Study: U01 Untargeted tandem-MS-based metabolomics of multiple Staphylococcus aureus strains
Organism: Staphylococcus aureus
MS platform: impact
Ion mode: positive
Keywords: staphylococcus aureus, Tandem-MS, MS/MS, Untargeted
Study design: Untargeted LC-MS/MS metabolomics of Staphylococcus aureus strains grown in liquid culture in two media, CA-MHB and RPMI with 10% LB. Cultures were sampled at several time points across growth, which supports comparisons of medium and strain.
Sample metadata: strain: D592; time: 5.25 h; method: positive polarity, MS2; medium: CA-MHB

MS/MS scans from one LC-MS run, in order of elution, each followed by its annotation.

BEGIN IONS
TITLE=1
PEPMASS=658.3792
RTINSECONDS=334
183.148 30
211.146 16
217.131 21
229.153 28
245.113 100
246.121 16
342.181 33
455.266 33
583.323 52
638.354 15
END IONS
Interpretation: Not annotated.

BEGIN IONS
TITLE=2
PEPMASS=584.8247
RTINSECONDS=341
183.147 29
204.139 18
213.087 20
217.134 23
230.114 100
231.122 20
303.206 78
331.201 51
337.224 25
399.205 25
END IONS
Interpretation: No confident match or formula.

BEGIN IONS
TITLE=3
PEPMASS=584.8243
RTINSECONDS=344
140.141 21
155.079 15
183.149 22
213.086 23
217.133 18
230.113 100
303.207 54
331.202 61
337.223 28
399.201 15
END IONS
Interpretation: No confident match or formula.

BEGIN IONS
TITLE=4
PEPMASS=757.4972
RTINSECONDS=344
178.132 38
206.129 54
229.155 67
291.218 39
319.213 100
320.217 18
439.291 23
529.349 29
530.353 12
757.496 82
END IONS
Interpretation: No confident match or formula.

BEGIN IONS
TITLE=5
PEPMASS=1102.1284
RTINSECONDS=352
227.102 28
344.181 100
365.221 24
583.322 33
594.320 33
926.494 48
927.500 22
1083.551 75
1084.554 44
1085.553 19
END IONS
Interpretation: Unassigned.

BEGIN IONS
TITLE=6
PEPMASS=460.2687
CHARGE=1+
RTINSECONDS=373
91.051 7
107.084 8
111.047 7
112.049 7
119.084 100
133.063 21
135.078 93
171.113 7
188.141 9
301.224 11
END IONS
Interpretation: Peaks explained: 188.141 C13H18N+, 135.078 C9H11O+, 133.063 C9H9O+, 119.084 C9H11+, 107.084 C8H11+. Composition C26H38NO6+; not identified further. Confidence 0.90.
